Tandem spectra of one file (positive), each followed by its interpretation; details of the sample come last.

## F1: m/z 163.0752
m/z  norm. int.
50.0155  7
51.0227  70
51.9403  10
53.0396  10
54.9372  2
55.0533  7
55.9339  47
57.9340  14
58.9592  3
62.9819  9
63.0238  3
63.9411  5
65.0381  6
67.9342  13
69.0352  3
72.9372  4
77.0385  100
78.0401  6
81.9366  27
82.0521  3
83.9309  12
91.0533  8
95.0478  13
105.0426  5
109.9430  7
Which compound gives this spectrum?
The ion is C10H11O2+. Estimated probability 0.99. RT 12.0 min.
Fragment ions: 51.0227 C4H3+ | 55.0533 C4H7+ | 65.0381 C5H5+ (C5H6O2 lost) | 77.0385 C6H5+ (C4H6O2 lost) | 91.0533 C7H7+ (C3H4O2 lost)
Possible structures for C10H10O2 [M+H]+ (probability): Benzoylacetone, CC(=O)CC(=O)c1ccccc1 0.29 | Allyl benzoate, C=CCOC(=O)c1ccccc1 0.04 | none of these 0.67

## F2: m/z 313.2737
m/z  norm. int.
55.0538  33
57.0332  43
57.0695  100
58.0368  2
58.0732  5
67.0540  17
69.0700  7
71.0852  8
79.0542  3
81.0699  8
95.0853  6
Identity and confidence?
The ion is C19H37O3+. Estimated probability 1.00. RT 14.8 min.
Fragment ions: 55.0538 C4H7+ | 57.0332 C3H5O+ | 57.0695 C4H9+ | 67.0540 C5H7+ | 69.0700 C5H9+ | 71.0852 C5H11+ | 81.0699 C6H9+ | 95.0853 C7H11+

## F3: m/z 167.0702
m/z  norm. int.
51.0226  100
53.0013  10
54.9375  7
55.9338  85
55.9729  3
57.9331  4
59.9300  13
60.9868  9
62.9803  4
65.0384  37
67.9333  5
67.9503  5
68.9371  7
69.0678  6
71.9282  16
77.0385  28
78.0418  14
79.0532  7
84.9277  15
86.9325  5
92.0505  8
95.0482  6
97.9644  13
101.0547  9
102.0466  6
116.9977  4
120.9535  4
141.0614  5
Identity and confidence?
Likely formula C9H10O3 ([M+H]+, ion C9H11O3+). Estimated probability 0.93. RT 9.6 min.
Fragment ions: 51.0226 C4H3+ | 53.0013 C3HO+ | 65.0384 C5H5+ | 77.0385 C6H5+ (C3H6O3 lost) | 79.0532 C6H7+ (C3H4O3 lost) | 95.0482 C6H7O+ (C3H4O2 lost)

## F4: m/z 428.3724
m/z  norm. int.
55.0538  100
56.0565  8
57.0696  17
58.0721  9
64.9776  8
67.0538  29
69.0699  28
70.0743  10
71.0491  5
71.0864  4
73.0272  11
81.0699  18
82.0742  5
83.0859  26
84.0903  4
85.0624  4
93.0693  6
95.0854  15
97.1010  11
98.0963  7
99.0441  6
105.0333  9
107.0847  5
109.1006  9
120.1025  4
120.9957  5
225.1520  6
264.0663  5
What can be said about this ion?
The ion is C25H50NO4+. Estimated probability 0.96. RT 11.7 min.
Fragment ions: 55.0538 C4H7+ | 57.0696 C4H9+ | 67.0538 C5H7+ | 69.0699 C5H9+ | 71.0491 C4H7O+ | 71.0864 C5H11+ | 81.0699 C6H9+ | 83.0859 C6H11+ | 93.0693 C7H9+ | 95.0854 C7H11+ | 97.1010 C7H13+ | 98.0963 C6H12N+ | 99.0441 C5H7O2+ | 105.0333 C7H5O+ | 107.0847 C8H11+ | 109.1006 C8H13+ | 120.1025 C5H14NO2+

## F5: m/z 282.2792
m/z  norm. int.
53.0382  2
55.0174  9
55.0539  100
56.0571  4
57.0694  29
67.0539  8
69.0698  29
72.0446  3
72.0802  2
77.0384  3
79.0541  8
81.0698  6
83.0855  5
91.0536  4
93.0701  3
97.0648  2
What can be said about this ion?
The ion is C18H36NO+. Estimated probability 1.00. RT 15.0 min.
Fragment ions: 55.0174 C3H3O+ | 55.0539 C4H7+ | 57.0694 C4H9+ | 67.0539 C5H7+ | 69.0698 C5H9+ | 79.0541 C6H7+ | 81.0698 C6H9+ | 83.0855 C6H11+

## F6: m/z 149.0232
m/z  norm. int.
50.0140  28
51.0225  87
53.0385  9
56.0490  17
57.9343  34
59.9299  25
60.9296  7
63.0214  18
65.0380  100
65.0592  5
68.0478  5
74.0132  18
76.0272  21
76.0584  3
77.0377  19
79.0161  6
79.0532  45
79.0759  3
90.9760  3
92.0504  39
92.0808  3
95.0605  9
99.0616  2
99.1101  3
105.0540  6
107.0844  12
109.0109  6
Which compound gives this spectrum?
The ion is C8H5O3+. Estimated probability 0.99. RT 14.1 min.
Fragment ions: 50.0140 C4H2+• | 51.0225 C4H3+ (C4H2O3 lost) | 65.0380 C5H5+ (C3O3 lost) | 77.0377 C6H5+ (C2O3 lost)

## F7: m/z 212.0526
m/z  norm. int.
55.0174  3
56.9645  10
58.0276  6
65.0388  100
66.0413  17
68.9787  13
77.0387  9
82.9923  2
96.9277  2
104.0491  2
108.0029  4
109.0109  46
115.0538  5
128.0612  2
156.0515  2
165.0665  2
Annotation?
The ion is C13H10NS+. Class: Benzothiazoles. Estimated probability 0.98. RT 10.9 min.
Fragment ions: 65.0388 C5H5+ | 68.9787 C3HS+ | 77.0387 C6H5+ | 109.0109 C6H5S+ | 115.0538 C9H7+ (C4H3NS lost)

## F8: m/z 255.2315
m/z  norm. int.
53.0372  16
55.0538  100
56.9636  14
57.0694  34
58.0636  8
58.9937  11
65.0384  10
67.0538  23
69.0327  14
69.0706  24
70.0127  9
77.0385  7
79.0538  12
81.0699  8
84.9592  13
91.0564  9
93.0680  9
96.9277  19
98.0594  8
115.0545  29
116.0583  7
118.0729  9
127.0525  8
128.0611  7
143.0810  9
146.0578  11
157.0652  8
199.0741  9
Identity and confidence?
The ion is C16H31O2+. Estimated probability 1.00. RT 11.1 min.
Fragment ions: 55.0538 C4H7+ | 57.0694 C4H9+ | 65.0384 C5H5+ | 67.0538 C5H7+ | 69.0327 C4H5O+ | 69.0706 C5H9+ | 77.0385 C6H5+ | 79.0538 C6H7+ | 81.0699 C6H9+
Possible structures for C16H30O2 [M+H]+ (probability): 11Z-Tetradecenyl acetate, CCC=CCCCCCCCCCCOC(C)=O 0.06 | 7Z-Tetradecenyl acetate, CCCCCCC=CCCCCCCOC(C)=O 0.04 | none of these 0.90

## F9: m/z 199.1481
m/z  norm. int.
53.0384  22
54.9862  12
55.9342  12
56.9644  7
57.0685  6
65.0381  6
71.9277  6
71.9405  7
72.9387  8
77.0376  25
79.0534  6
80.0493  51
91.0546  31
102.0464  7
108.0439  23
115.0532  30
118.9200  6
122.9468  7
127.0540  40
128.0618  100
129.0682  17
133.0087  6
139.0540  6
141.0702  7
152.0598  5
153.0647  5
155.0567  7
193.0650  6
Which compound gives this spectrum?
The ion is C15H19+. Estimated probability 0.93. RT 11.7 min.
Fragment ions: 53.0384 C4H5+ | 65.0381 C5H5+ | 77.0376 C6H5+ | 79.0534 C6H7+ | 91.0546 C7H7+ | 115.0532 C9H7+ (C6H12 lost) | 127.0540 C10H7+ (C5H12 lost) | 128.0618 C10H8+• | 141.0702 C11H9+ (C4H10 lost)

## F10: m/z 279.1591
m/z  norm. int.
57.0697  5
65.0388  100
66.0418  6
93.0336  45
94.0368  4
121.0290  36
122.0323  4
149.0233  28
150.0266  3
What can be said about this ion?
Likely formula C16H22O4 ([M+H]+, ion C16H23O4+). Estimated probability 0.99. RT 12.4 min.
Fragment ions: 57.0697 C4H9+ | 65.0388 C5H5+ | 93.0336 C6H5O+ | 121.0290 C7H5O2+ | 149.0233 C8H5O3+
Possible structures for C16H22O4 [M+H]+ (probability): Dibutyl phthalate, CCCCOC(=O)c1ccccc1C(=O)OCCCC 0.30 | Diisobutyl phthalate, CC(C)COC(=O)c1ccccc1C(=O)OCC(C)C 0.10 | Octyl hydrogen phthalate, CCCCCCCCOC(=O)c1ccccc1C(=O)O 0.08 | Butyl isobutyl phthalate, CCCCOC(=O)c1ccccc1C(=O)OCC(C)C 0.03 | none of these 0.49

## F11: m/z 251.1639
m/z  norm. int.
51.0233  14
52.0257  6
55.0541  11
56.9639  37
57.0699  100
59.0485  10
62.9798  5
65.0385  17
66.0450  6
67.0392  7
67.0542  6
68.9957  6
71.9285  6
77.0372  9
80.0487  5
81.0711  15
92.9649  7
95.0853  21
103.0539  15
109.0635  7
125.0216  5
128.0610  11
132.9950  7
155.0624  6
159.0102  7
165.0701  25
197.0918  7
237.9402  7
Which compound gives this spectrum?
The ion is C15H23O3+. Estimated probability 0.96. RT 9.7 min.
Fragment ions: 51.0233 C4H3+ | 55.0541 C4H7+ | 57.0699 C4H9+ | 59.0485 C3H7O+ | 65.0385 C5H5+ | 67.0542 C5H7+ | 95.0853 C7H11+ | 103.0539 C8H7+ | 128.0610 C10H8+•

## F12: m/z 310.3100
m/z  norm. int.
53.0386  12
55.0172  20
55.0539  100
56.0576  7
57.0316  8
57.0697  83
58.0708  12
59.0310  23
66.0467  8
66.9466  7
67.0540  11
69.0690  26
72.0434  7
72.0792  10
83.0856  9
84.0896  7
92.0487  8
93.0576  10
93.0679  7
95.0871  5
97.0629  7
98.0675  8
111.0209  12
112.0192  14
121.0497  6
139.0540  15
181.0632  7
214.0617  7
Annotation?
The ion is C20H40NO+. Estimated probability 0.98. RT 16.5 min.
Fragment ions: 53.0386 C4H5+ | 55.0172 C3H3O+ | 55.0539 C4H7+ | 57.0697 C4H9+ | 67.0540 C5H7+ | 69.0690 C5H9+ | 72.0434 C3H6NO+ | 83.0856 C6H11+

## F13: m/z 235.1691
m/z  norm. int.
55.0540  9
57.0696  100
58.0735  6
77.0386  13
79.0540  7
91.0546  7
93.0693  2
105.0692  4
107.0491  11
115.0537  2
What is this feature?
Likely formula C15H22O2 ([M+H]+, ion C15H23O2+). Estimated probability 0.97. RT 11.3 min.
Fragment ions: 55.0540 C4H7+ | 57.0696 C4H9+ | 77.0386 C6H5+ | 79.0540 C6H7+ | 91.0546 C7H7+ | 107.0491 C7H7O+
Possible structures for C15H22O2 [M+H]+ (probability): 3,5-Ditert-butyl-4-hydroxybenzaldehyde, CC(C)(C)c1cc(C=O)cc(C(C)(C)C)c1O 0.28 | 3,5-Di-tert-butylsalicylaldehyde, CC(C)(C)c1cc(C=O)c(O)c(C(C)(C)C)c1 0.15 | none of these 0.57

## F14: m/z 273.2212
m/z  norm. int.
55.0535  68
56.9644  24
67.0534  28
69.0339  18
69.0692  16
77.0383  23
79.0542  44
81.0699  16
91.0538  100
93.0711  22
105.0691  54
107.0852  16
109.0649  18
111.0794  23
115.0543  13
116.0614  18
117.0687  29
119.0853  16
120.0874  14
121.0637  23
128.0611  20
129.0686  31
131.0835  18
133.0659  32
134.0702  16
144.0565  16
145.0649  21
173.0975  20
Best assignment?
Likely formula C19H28O ([M+H]+, ion C19H29O+). Estimated probability 0.91. RT 14.2 min.
Fragment ions: 55.0535 C4H7+ | 67.0534 C5H7+ | 69.0339 C4H5O+ | 69.0692 C5H9+ | 77.0383 C6H5+ | 79.0542 C6H7+ | 81.0699 C6H9+ | 91.0538 C7H7+ | 105.0691 C8H9+ | 107.0852 C8H11+ | 109.0649 C7H9O+ | 111.0794 C7H11O+ | 115.0543 C9H7+ | 116.0614 C9H8+• | 117.0687 C9H9+ | 119.0853 C9H11+ | 121.0637 C8H9O+ | 128.0611 C10H8+• | 145.0649 C10H9O+

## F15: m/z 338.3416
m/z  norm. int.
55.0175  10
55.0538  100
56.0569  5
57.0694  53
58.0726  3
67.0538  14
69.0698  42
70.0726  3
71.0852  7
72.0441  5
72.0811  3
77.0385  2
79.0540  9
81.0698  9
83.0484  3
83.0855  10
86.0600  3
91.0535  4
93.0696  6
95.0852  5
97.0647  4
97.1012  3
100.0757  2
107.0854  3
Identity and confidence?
The ion is C22H44NO+. Estimated probability 1.00. RT 17.8 min.
Fragment ions: 55.0175 C3H3O+ | 55.0538 C4H7+ | 57.0694 C4H9+ | 67.0538 C5H7+ | 69.0698 C5H9+ | 71.0852 C5H11+ | 72.0441 C3H6NO+ | 79.0540 C6H7+ | 81.0698 C6H9+ | 83.0855 C6H11+ | 91.0535 C7H7+ | 93.0696 C7H9+ | 95.0852 C7H11+

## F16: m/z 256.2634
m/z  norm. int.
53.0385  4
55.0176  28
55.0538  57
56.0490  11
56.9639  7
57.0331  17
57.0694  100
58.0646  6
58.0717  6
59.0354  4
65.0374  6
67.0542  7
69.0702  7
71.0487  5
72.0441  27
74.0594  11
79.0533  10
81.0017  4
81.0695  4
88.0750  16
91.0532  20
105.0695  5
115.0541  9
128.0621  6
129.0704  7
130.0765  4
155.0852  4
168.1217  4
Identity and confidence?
Likely formula C16H33NO ([M+H]+, ion C16H34NO+). Estimated probability 0.97. RT 14.3 min.
Fragment ions: 55.0176 C3H3O+ | 55.0538 C4H7+ | 56.0490 C3H6N+ | 57.0331 C3H5O+ | 57.0694 C4H9+ | 58.0646 C3H8N+ | 67.0542 C5H7+ | 69.0702 C5H9+ | 71.0487 C4H7O+ | 72.0441 C3H6NO+ | 74.0594 C3H8NO+ | 79.0533 C6H7+ | 88.0750 C4H10NO+
Possible structures for C16H33NO [M+H]+ (probability): Palmitamide, CCCCCCCCCCCCCCCC(N)=O 0.08 | none of these 0.92

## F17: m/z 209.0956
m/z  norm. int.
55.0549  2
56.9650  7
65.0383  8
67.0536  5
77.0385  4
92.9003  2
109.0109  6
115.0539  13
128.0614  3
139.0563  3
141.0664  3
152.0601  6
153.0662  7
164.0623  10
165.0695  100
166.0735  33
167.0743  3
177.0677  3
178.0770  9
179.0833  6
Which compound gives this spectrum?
The ion is C15H13O+. Estimated probability 0.94. RT 11.5 min.
Fragment ions: 65.0383 C5H5+ | 67.0536 C5H7+ | 77.0385 C6H5+ | 115.0539 C9H7+ (C6H6O lost) | 164.0623 C13H8+• | 165.0695 C13H9+ (C2H4O lost)

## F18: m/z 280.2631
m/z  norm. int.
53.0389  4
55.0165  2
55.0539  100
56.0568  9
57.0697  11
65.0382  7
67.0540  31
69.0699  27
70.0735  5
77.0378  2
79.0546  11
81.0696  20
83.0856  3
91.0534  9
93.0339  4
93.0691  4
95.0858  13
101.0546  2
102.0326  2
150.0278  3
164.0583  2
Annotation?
The ion is C18H34NO+. Estimated probability 1.00. RT 13.9 min.
Fragment ions: 53.0389 C4H5+ | 55.0539 C4H7+ | 57.0697 C4H9+ | 65.0382 C5H5+ | 67.0540 C5H7+ | 69.0699 C5H9+ | 79.0546 C6H7+ | 81.0696 C6H9+ | 91.0534 C7H7+ | 93.0339 C6H5O+ | 93.0691 C7H9+ | 95.0858 C7H11+

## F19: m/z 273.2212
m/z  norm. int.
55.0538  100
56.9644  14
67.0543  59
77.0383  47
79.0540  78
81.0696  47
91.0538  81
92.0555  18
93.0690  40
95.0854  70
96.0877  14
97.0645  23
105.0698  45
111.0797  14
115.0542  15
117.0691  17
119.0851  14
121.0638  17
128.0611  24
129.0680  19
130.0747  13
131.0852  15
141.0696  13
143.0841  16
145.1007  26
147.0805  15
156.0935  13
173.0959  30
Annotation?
Likely formula C19H28O ([M+H]+, ion C19H29O+). Estimated probability 0.94. RT 15.0 min.
Fragment ions: 55.0538 C4H7+ | 67.0543 C5H7+ | 77.0383 C6H5+ | 79.0540 C6H7+ | 81.0696 C6H9+ | 91.0538 C7H7+ | 93.0690 C7H9+ | 95.0854 C7H11+ | 97.0645 C6H9O+ | 105.0698 C8H9+ | 111.0797 C7H11O+ | 115.0542 C9H7+ | 117.0691 C9H9+ | 119.0851 C9H11+ | 121.0638 C8H9O+ | 128.0611 C10H8+• | 131.0852 C10H11+ | 141.0696 C11H9+ | 145.1007 C11H13+ | 147.0805 C10H11O+ | 156.0935 C12H12+• | 173.0959 C12H13O+

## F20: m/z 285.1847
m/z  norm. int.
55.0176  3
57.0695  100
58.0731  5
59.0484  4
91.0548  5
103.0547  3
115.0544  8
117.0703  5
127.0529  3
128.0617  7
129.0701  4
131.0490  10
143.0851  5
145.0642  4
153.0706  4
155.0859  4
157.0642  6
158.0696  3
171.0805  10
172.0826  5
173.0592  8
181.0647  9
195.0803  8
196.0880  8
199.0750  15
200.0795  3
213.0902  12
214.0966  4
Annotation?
Likely formula C19H24O2 ([M+H]+, ion C19H25O2+). Estimated probability 0.95. RT 13.5 min.
Fragment ions: 57.0695 C4H9+ | 59.0484 C3H7O+ | 91.0548 C7H7+ | 115.0544 C9H7+ | 117.0703 C9H9+ | 131.0490 C9H7O+ | 143.0851 C11H11+ | 157.0642 C11H9O+ | 171.0805 C12H11O+ | 173.0592 C11H9O2+ | 199.0750 C13H11O2+ (C6H14 lost) | 213.0902 C14H13O2+ (C5H12 lost)

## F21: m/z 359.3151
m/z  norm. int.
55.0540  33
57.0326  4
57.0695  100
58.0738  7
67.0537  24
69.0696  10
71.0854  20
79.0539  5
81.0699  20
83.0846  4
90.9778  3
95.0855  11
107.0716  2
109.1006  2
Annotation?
Tentative: MG 18:0 (C21H42O4, [M+H]+). Branching and the place of the chain on the backbone are not determined. RT 16.3 min.
Fragment ions: 55.0540 C4H7+ | 57.0326 C3H5O+ | 57.0695 C4H9+ | 67.0537 C5H7+ | 69.0696 C5H9+ | 71.0854 C5H11+ | 79.0539 C6H7+ | 81.0699 C6H9+ | 83.0846 C6H11+ | 95.0855 C7H11+ | 109.1006 C8H13+

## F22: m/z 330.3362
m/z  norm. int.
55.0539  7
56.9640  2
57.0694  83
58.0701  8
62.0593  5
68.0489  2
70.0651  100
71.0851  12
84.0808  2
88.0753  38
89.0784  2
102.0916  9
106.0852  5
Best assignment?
The ion is C20H44NO2+. Estimated probability 0.97. RT 10.5 min.
Fragment ions: 55.0539 C4H7+ | 57.0694 C4H9+ | 71.0851 C5H11+

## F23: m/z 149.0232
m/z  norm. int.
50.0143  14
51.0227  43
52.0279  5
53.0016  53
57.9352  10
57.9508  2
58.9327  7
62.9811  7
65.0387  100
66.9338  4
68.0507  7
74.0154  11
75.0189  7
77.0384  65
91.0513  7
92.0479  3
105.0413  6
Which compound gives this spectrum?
The ion is C8H5O3+. Estimated probability 1.00. RT 13.1 min.
Fragment ions: 50.0143 C4H2+• | 51.0227 C4H3+ (C4H2O3 lost) | 53.0016 C3HO+ (C5H4O2 lost) | 65.0387 C5H5+ (C3O3 lost) | 77.0384 C6H5+ (C2O3 lost)

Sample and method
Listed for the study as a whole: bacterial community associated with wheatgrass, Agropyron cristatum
Mass spectrometer: Agilent iFunnel 6550 Q-ToF LC/MS System
Study design: Time-course study of the metabolic stability of control and wheatgrass-associated mixed microbial cultures.
Preparation in this study: Agilent Eclipse C18 column (1.8 um, 2.1x50 mm), water/acetonitrile gradient with 0.1% formic acid, 2-98% in 18 min, 0.4 mL/min; Agilent 6550 Q-ToF, positive mode MS/MS.
Material: mixed microbial culture
Project: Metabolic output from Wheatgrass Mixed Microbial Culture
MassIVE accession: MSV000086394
